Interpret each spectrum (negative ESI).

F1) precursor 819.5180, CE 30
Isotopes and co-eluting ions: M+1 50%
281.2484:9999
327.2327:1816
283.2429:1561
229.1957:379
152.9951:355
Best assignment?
[M-H]- of PG 18:1_22:6, C46H77O10P (rule-based lipid annotation). Double-bond positions are not determined. Observed at 9.0 min.
Assigned peaks: 281.2484 C18H33O2-; 283.2429 C21H31-; 327.2327 C22H31O2-

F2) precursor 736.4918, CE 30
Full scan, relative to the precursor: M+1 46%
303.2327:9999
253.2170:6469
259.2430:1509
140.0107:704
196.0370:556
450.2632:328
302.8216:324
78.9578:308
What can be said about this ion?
phosphatidylethanolamine; PE 16:1_20:4; C41H72NO8P; [M-H]-. Observed at 9.8 min.
Assigned peaks: 140.0107 C2H7NO4P-; 196.0370 C5H11NO5P-; 253.2170 C16H29O2-; 259.2430 C19H31-; 303.2327 C20H31O2-

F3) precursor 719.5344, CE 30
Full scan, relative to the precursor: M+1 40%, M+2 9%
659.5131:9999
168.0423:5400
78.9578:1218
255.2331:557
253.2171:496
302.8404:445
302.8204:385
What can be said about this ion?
Fragments are those of a sphingomyelin. Mass fits SM 32:1;O2, C37H75N2O6P, as [M+HCOO]-. Observed at 9.0 min.
Assigned peaks: 168.0423 C4H11NO4P-; 253.2171 C16H29O2-; 255.2331 C16H31O2-; 659.5131 C36H72N2O6P- (C2H4O2 lost)

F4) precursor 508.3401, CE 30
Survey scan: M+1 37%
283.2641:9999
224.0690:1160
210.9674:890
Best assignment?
C25H51NO7P-; most likely C25H52NO7P as [M-H]-. No structure assigned. Class: Glycerophospholipids. Observed at 4.0 min.
Assigned peaks: 224.0690 C7H15NO5P-; 283.2641 C18H35O2-
Ranked candidates for C25H52NO7P [M-H]-: CCCCCCCCCCCCCCCCCC(=O)OCC(O)COP(=O)(O)OCCN(C)C: 0.47; something else: 0.53

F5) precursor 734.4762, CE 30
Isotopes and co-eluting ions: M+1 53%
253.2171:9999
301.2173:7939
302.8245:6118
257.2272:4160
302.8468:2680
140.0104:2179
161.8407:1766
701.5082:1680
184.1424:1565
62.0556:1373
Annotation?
PE 16:1_20:5, C41H70NO8P, [M-H]-; phosphatidylethanolamine by its class-specific fragments. Observed at 8.9 min.
Assigned peaks: 140.0104 C6H4O4-•; 253.2171 C16H29O2-; 257.2272 C19H29-; 301.2173 C20H29O2-

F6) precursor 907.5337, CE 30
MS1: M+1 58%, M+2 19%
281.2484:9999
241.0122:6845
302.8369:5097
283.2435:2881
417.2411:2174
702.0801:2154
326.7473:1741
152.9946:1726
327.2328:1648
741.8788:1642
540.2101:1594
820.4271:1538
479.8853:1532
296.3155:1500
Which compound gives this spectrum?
phosphatidylinositol; PI 18:1_22:6; C49H81O13P; [M-H]-. Observed at 9.6 min.
Assigned peaks: 241.0122 C6H10O8P-; 281.2484 C18H33O2-; 283.2435 C21H31-; 327.2328 C22H31O2-; 417.2411 C21H38O6P-

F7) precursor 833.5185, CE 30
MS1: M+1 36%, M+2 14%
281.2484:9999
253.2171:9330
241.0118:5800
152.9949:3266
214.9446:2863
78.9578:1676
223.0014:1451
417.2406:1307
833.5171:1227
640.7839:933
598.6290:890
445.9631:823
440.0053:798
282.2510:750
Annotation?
PI 16:1_18:1, C43H79O13P, [M-H]-; phosphatidylinositol by its class-specific fragments. Observed at 9.9 min.
Assigned peaks: 152.9949 C3H6O5P-; 223.0014 C6H8O7P-; 241.0118 C6H10O8P-; 253.2171 C16H29O2-; 281.2484 C18H33O2-; 417.2406 C21H38O6P-; 833.5171 C43H78O13P- (precursor)

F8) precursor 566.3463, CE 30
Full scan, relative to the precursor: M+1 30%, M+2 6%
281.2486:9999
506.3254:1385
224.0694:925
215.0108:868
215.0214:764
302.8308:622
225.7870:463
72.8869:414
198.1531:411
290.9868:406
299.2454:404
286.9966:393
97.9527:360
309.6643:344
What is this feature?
Level 3: LPC 18:1 | C26H52NO7P | [M+HCOO]-. The chain is known only by its carbons and double bonds. Observed at 2.8 min.
Assigned peaks: 215.0108 C8H8O5P-; 224.0694 C7H15NO5P-; 281.2486 C18H33O2-; 506.3254 C25H49NO7P- (C2H4O2 lost)

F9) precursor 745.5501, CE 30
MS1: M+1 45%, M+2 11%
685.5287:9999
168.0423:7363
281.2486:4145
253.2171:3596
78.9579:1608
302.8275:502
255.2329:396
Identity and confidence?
sphingomyelin; SM 34:2;O2; C39H77N2O6P; [M+HCOO]-. Sum composition; the individual chains are not resolved. Observed at 9.3 min.
Assigned peaks: 168.0423 C4H11NO4P-; 253.2171 C16H29O2-; 281.2486 C18H33O2-; 685.5287 C38H74N2O6P- (C2H4O2 lost)

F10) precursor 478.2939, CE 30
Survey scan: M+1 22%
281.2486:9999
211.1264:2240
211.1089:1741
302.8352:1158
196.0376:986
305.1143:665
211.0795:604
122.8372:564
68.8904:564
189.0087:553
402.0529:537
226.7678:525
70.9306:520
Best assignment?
LPE 18:1, C23H46NO7P, [M-H]-; lysophosphatidylethanolamine by its class-specific fragments. Observed at 2.9 min.
Assigned peaks: 196.0376 C5H11NO5P-; 281.2486 C18H33O2- (C5H12NO5P lost)

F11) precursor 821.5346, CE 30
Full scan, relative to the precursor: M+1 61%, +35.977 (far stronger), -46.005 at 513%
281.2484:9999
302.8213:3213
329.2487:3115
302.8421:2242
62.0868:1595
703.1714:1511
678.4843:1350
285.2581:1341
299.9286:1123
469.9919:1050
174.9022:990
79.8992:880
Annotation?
Composition C46H78O10P-; not identified further. Observed at 9.8 min.
Assigned peaks: 281.2484 C18H33O2-; 285.2581 C21H33-; 329.2487 C22H33O2-

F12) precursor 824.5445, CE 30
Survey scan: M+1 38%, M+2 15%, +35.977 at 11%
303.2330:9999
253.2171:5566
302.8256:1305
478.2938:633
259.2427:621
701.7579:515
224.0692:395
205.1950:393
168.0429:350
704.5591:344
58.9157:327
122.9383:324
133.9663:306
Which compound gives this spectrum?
C45H79NO10P-; most likely C44H78NO8P as [M+HCOO]-. No structure assigned. Class: Glycerophospholipids. Observed at 9.8 min.
Assigned peaks: 253.2171 C16H29O2-; 259.2427 C19H31-; 303.2330 C20H31O2-; 478.2938 C23H45NO7P-

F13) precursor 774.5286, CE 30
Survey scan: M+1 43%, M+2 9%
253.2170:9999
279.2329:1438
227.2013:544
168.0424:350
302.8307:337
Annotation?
[M+HCOO]- of C40H76NO8P. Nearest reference: PC 16:1_16:1; the fit is partial. Double-bond positions are not determined. Belongs to phosphatidylcholine. Observed at 9.8 min.
Assigned peaks: 168.0424 C4H11NO4P-; 227.2013 C14H27O2-; 253.2170 C16H29O2-; 279.2329 C18H31O2-

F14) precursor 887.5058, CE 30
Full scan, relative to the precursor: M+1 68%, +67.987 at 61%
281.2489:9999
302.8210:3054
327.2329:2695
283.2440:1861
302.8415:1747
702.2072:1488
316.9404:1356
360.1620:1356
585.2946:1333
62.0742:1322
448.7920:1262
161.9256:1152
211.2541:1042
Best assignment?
Tentative composition C47H77NaO12P-. Observed at 8.9 min.
Assigned peaks: 281.2489 C18H33O2-; 327.2329 C22H31O2-; 585.2946 C31H47NaO7P-

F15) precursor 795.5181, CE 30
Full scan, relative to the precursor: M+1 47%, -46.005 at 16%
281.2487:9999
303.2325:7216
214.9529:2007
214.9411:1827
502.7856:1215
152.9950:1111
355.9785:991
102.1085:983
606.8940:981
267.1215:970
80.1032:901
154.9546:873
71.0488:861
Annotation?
[M-H]- of PG 18:1_20:4, C44H77O10P (rule-based lipid annotation). Observed at 9.2 min.
Assigned peaks: 152.9950 C3H6O5P-; 281.2487 C18H33O2-; 303.2325 C20H31O2-

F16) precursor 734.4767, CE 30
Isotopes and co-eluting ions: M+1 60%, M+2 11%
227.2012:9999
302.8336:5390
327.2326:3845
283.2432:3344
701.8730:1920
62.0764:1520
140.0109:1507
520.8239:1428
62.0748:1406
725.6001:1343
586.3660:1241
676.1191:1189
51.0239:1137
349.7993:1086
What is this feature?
Lipid: PE 14:0_22:6 (C41H70NO8P, [M-H]-). Chain lengths come from the fragments; sn-positions and double-bond positions are open. Observed at 9.3 min.
Assigned peaks: 51.0239 C4H3-; 140.0109 C2H7NO4P-; 227.2012 C14H27O2-; 283.2432 C21H31-; 327.2326 C22H31O2-; 586.3660 C34H53NO5P- (C7H16O3 lost)

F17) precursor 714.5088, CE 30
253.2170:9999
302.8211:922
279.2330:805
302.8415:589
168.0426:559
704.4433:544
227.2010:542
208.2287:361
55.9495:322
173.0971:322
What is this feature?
C39H73NO8P-; most likely C39H74NO8P as [M-H]-. No structure assigned. Observed at 9.8 min.
Assigned peaks: 168.0426 C4H11NO4P-; 227.2010 C14H27O2-; 253.2170 C16H29O2-; 279.2330 C18H31O2-
Ranked candidates for C39H74NO8P [M-H]-: CCCCCCC=CCCCCCCCC(=O)OCC(COP(=O)(O)OCCN(C)C)OC(=O)CCCCCCCC=CCCCCCC: 0.22; something else: 0.78

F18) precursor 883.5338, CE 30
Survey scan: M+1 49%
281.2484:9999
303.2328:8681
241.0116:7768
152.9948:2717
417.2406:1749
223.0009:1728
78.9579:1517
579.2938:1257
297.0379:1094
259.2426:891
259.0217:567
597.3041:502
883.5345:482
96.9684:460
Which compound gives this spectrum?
phosphatidylinositol; PI 18:1_20:4; C47H81O13P; [M-H]-. Observed at 9.9 min.
Assigned peaks: 152.9948 C3H6O5P-; 223.0009 C6H8O7P-; 241.0116 C6H10O8P-; 259.0217 C6H12O9P-; 259.2426 C19H31-; 281.2484 C18H33O2-; 297.0379 C9H14O9P-; 303.2328 C20H31O2-; 417.2406 C21H38O6P-; 579.2938 C27H48O11P-; 597.3041 C27H50O12P-; 883.5345 C47H80O13P- (precursor)

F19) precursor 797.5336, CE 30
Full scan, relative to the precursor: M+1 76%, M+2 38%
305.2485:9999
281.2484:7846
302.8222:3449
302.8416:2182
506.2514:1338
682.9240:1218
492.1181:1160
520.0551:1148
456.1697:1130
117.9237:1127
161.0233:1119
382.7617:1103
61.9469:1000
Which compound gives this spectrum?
C44H78O10P-; most likely C44H79O10P as [M-H]-. No structure assigned. Class: Glycerophospholipids. Observed at 9.9 min.
Assigned peaks: 161.0233 C9H5O3-; 281.2484 C18H33O2-; 305.2485 C20H33O2-

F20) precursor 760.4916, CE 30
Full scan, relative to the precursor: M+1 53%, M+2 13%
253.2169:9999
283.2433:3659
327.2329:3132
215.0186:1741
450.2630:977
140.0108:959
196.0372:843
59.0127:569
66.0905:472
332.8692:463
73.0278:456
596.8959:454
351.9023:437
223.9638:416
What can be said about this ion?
Level 3: PE 16:1_22:6 | C43H72NO8P | [M-H]-. Observed at 9.5 min.
Assigned peaks: 140.0108 C2H7NO4P-; 196.0372 C5H11NO5P-; 253.2169 C16H29O2-; 283.2433 C21H31-; 327.2329 C22H31O2-; 450.2630 C21H41NO7P-

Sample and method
Mass spectrometer: Thermo Q Exactive HF-X Orbitrap
Method: data-dependent MS2, negative mode
Run type: pooled QC
Run details: chromatography: Reversed phase; Thermo Accucore C30 (150 x 2.1mm,2.6um); material: Hep3B Cells
Project: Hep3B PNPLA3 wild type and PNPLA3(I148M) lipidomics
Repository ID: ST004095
